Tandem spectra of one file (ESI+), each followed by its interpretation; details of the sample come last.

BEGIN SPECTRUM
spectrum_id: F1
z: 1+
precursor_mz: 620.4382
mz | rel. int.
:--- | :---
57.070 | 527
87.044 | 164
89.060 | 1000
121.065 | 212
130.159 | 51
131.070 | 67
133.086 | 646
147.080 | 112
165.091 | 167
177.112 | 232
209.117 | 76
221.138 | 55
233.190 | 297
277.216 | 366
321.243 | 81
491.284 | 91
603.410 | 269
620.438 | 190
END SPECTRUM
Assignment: Peaks explained: 133.086 C6H13O3+, 89.060 C4H9O2+. Ion formula C32H62NO10+; adduct and structure open. Retention time: 390 s.

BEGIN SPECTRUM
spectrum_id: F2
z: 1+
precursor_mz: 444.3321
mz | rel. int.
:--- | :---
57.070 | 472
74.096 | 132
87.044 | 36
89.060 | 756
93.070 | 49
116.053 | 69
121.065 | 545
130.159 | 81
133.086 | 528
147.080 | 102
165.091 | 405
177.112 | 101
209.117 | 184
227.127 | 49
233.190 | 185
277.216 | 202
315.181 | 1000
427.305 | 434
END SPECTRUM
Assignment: Ion formula C24H46NO6+; adduct and structure open. Retention time: 390 s.

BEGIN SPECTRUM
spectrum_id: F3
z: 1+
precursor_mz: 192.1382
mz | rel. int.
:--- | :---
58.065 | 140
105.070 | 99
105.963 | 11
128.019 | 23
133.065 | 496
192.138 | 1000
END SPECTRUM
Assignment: Main product ions: 133.065 C9H9O+, 105.070 C8H9+, 58.065 C3H8N+. Ion formula C12H18NO+; adduct and structure open. Retention time: 391 s.
Chance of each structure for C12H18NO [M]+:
- (4-acetylphenyl)methyl-trimethylazanium, CC(=O)c1ccc(C[N+](C)(C)C)cc1 0.30
- other 0.70

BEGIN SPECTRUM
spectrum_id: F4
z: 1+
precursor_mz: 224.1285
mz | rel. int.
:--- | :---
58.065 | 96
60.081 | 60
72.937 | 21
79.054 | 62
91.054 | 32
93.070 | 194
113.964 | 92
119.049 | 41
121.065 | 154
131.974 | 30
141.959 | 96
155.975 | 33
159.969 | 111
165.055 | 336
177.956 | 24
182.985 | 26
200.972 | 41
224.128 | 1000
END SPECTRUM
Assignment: Assigned ions: 165.055 C9H9O3+, 93.070 C7H9+. Ion formula C12H18NO3+; adduct and structure open. Retention time: 391 s.

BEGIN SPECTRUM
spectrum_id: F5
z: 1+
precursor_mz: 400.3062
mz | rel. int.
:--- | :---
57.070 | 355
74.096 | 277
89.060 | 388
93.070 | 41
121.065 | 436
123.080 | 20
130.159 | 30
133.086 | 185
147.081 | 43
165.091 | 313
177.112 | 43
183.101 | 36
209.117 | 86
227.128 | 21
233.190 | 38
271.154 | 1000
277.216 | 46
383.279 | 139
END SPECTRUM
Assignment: Fragments: 271.154 C14H23O5+, 121.065 C8H9O+. Ion formula C22H42NO5+; adduct and structure open. Class: Benzene and substituted derivatives. Retention time: 391 s.

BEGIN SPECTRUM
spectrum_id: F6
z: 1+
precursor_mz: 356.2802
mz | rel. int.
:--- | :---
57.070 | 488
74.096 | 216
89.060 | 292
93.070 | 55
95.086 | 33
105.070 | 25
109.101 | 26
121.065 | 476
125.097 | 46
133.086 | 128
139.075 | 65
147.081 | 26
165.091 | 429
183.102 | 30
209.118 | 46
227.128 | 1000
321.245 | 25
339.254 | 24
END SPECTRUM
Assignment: Ion formula C20H38NO4+; adduct and structure open. Retention time: 392 s.

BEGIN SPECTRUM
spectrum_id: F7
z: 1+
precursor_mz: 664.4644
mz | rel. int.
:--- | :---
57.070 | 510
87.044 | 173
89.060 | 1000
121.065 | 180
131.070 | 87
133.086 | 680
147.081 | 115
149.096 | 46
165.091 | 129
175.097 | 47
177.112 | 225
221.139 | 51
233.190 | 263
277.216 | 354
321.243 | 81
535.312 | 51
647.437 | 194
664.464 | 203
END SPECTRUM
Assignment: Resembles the [M+NH4]+ spectrum of Nonoxynol-9 (CCCCCCCCCc1ccc(OCCOCCOCCOCCOCCOCCOCCOCCOCCO)cc1, m/z 634.4525); the precursor differs by +CH2O. (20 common, 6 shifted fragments) That gives C34H62O11 ([M+NH4]+). Treat the relationship as a lead only. Retention time: 393 s.

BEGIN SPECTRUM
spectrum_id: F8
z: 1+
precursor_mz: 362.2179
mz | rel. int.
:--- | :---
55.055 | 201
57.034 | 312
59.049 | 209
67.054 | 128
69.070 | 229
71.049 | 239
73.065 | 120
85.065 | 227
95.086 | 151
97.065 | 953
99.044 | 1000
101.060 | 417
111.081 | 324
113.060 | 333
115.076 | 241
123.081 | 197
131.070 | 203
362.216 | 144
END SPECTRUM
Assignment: C17H32NO7+; most likely C17H28O7 as [M+NH4]+. No structure assigned. Retention time: 393 s.

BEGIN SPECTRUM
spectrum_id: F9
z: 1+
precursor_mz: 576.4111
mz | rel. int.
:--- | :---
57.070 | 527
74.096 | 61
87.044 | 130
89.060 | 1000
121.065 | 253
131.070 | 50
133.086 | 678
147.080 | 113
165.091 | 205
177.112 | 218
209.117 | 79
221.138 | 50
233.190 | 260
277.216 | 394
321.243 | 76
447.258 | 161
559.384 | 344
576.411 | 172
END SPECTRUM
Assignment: Ion formula C30H58NO9+; adduct and structure open. Retention time: 396 s.

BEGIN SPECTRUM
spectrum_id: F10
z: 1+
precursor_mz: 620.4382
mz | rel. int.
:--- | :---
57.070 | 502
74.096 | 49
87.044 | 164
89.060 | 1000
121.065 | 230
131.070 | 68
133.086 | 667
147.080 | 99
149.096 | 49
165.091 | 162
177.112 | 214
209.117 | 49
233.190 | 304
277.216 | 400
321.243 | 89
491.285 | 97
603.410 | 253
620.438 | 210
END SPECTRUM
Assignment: Fragments: 133.086 C6H13O3+, 89.060 C4H9O2+, 57.070 C4H9+. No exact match. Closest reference: Nonoxynol-9, CCCCCCCCCc1ccc(OCCOCCOCCOCCOCCOCCOCCOCCOCCO)cc1 ([M+NH4]+ 634.4525), shifted by -14.0157 (-CH2). 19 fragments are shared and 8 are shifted. Ion C32H62NO10+, neutral C32H58O10. Suggests one CH2 fewer (demethylated form or lower homolog). Treat the relationship as a lead only. Retention time: 396 s.

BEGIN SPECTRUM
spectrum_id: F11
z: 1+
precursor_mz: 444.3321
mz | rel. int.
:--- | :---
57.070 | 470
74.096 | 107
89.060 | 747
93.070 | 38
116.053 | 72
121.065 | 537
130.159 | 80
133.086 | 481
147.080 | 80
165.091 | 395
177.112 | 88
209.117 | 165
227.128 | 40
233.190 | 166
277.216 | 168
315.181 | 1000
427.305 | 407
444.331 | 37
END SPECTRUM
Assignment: Peaks explained: 315.181 C16H27O6+, 121.065 C8H9O+, 57.070 C4H9+. Ion formula C24H46NO6+; adduct and structure open. Class: Benzene and substituted derivatives. Retention time: 396 s.

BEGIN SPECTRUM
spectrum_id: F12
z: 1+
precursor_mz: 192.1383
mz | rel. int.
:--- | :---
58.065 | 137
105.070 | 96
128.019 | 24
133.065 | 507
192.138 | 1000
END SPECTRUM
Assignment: Ion formula C12H18NO+; adduct and structure open. Retention time: 397 s.
Chance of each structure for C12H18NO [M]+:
- (4-acetylphenyl)methyl-trimethylazanium, CC(=O)c1ccc(C[N+](C)(C)C)cc1 0.30
- other 0.70

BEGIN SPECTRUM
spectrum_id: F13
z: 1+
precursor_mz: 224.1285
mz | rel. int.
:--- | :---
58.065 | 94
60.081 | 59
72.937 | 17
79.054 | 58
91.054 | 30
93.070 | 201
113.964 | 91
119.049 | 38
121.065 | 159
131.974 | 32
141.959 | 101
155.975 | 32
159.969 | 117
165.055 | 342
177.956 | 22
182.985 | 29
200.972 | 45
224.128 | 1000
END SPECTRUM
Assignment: Peaks explained: 165.055 C9H9O3+, 121.065 C8H9O+, 93.070 C7H9+. Ion formula C12H18NO3+; adduct and structure open. Retention time: 397 s.

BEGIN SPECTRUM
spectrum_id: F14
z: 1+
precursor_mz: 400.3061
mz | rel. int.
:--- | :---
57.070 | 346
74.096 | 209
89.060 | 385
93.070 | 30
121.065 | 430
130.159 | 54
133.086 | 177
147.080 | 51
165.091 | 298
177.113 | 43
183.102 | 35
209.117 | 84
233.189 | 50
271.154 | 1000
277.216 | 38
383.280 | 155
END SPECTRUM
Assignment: Ion formula C22H42NO5+; adduct and structure open. Class: Benzene and substituted derivatives. Retention time: 398 s.

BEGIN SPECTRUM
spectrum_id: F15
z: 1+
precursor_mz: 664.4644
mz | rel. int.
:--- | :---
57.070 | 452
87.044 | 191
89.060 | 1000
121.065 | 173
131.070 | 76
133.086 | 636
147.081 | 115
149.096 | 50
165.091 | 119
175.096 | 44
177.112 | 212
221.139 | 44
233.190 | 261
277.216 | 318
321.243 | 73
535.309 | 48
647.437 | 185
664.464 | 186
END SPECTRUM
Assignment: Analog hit: Nonoxynol-9 | CCCCCCCCCc1ccc(OCCOCCOCCOCCOCCOCCOCCOCCOCCO)cc1 | [M+NH4]+ | delta +30.0106 | +CH2O. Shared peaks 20, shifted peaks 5. Ion C34H66NO11+, neutral C34H62O11. The link is tentative. Retention time: 400 s.

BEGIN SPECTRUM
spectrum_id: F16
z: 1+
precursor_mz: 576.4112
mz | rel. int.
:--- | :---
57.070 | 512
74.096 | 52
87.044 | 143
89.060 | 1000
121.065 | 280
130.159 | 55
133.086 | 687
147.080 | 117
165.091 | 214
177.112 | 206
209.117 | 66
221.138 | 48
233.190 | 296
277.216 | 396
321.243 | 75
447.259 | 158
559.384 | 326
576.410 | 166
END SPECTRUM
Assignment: Ion formula C30H58NO9+; adduct and structure open. Retention time: 402 s.

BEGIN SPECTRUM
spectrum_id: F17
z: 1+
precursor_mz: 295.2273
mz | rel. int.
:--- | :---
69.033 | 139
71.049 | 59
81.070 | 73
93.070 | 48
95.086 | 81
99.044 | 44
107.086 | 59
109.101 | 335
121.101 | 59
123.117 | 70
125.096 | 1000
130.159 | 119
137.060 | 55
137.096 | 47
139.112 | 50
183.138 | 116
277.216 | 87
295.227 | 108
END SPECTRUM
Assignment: Assigned ions: 125.096 C8H13O+, 109.101 C8H13+, 69.033 C4H5O+. Ion formula C18H31O3+; adduct and structure open. Retention time: 402 s.

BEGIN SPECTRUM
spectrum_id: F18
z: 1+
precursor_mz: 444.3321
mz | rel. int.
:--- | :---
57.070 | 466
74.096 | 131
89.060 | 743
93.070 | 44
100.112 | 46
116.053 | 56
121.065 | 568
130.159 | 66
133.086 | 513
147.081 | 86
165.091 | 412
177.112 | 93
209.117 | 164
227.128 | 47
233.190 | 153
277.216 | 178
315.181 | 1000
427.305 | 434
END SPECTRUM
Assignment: Fragments: 315.181 C16H27O6+, 121.065 C8H9O+. Ion formula C24H46NO6+; adduct and structure open. Class: Benzene and substituted derivatives. Retention time: 403 s.

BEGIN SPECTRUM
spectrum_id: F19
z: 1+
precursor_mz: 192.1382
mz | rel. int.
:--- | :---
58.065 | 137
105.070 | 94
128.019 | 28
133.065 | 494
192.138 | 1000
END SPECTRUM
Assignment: Ion formula C12H18NO+; adduct and structure open. Retention time: 404 s.
Chance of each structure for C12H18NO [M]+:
- (4-acetylphenyl)methyl-trimethylazanium, CC(=O)c1ccc(C[N+](C)(C)C)cc1 0.30
- other 0.70

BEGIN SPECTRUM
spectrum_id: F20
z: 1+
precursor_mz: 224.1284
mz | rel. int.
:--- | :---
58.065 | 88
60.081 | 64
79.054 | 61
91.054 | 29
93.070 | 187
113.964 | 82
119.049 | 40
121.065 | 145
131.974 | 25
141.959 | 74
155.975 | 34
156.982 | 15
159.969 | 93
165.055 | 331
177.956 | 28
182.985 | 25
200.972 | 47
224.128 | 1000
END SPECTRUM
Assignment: Ion formula C12H18NO3+; adduct and structure open. Retention time: 405 s.

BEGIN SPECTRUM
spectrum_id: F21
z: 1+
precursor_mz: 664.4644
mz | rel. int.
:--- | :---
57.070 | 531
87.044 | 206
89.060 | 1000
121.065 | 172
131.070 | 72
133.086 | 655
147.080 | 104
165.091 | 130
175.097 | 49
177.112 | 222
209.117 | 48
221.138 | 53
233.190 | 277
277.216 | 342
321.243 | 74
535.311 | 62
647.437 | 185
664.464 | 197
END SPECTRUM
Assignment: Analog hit: Nonoxynol-9 | CCCCCCCCCc1ccc(OCCOCCOCCOCCOCCOCCOCCOCCOCCO)cc1 | [M+NH4]+ | delta +30.0106 | +CH2O. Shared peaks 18, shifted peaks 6. Ion C34H66NO11+, neutral C34H62O11. The link is tentative. Retention time: 405 s.

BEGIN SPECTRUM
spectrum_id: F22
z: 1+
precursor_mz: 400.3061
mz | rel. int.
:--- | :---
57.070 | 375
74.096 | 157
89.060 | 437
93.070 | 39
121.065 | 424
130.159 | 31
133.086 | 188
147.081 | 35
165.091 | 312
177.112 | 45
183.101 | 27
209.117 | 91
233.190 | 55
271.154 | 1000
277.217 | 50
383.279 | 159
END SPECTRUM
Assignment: Ion formula C22H42NO5+; adduct and structure open. Class: Benzene and substituted derivatives. Retention time: 406 s.

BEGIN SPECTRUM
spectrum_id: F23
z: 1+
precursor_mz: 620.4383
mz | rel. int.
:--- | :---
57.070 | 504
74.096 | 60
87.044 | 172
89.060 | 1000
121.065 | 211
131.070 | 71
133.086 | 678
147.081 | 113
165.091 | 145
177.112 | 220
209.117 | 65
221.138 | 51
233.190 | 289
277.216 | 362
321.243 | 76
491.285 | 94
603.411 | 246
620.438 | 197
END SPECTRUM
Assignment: Ion formula C32H62NO10+; adduct and structure open. Retention time: 409 s.

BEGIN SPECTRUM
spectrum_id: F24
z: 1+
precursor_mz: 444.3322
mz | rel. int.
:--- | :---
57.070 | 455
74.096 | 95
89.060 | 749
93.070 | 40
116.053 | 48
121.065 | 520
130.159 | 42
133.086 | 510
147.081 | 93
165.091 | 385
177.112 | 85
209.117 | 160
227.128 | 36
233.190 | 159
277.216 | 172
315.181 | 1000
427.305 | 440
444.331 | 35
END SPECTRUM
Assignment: Ion formula C24H46NO6+; adduct and structure open. Class: Benzene and substituted derivatives. Retention time: 409 s.

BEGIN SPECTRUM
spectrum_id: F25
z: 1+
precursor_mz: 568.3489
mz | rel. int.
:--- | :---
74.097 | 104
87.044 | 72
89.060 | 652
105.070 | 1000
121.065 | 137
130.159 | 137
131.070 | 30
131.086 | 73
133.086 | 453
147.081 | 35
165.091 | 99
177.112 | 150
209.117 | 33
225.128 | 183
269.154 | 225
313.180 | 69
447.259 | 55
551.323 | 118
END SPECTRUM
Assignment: Ion formula C30H50NO9+; adduct and structure open. Retention time: 410 s.

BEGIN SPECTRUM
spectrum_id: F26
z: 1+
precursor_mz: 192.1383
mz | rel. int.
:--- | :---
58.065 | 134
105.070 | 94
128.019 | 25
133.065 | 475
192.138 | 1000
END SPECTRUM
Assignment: Assigned ions: 133.065 C9H9O+, 58.065 C3H8N+. Ion formula C12H18NO+; adduct and structure open. Retention time: 411 s.
Chance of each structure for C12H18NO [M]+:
- (4-acetylphenyl)methyl-trimethylazanium, CC(=O)c1ccc(C[N+](C)(C)C)cc1 0.30
- other 0.70

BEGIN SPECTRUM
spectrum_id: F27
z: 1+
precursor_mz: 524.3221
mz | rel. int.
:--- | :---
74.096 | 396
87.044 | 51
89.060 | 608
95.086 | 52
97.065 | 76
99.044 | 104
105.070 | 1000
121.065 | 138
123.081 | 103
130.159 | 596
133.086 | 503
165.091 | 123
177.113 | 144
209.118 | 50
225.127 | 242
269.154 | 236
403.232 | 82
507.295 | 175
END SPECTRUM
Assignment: Tentative composition C28H46NO8+. Retention time: 411 s.

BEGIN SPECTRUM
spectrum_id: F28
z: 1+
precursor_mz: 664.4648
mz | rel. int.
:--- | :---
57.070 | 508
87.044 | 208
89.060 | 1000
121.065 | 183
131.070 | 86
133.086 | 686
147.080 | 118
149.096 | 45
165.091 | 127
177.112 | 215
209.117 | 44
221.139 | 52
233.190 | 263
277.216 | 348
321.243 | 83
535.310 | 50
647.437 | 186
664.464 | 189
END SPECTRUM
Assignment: Peaks explained: 133.086 C6H13O3+, 89.060 C4H9O2+. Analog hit: Nonoxynol-9 | CCCCCCCCCc1ccc(OCCOCCOCCOCCOCCOCCOCCOCCOCCO)cc1 | [M+NH4]+ | delta +30.0106 | +CH2O. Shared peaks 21, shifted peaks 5. That gives C34H62O11 ([M+NH4]+). The scaffold is a hypothesis. Retention time: 412 s.

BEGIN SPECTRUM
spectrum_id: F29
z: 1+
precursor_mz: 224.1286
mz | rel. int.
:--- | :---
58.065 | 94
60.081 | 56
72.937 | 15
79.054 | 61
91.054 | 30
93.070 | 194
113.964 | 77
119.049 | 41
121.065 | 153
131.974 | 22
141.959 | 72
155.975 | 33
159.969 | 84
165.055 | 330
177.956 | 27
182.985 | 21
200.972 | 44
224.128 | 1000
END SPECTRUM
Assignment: Ion formula C12H18NO3+; adduct and structure open. Retention time: 412 s.

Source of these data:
Organism listed for the study: Cyanobacteria
Acquired on: Q Exactive
Preparation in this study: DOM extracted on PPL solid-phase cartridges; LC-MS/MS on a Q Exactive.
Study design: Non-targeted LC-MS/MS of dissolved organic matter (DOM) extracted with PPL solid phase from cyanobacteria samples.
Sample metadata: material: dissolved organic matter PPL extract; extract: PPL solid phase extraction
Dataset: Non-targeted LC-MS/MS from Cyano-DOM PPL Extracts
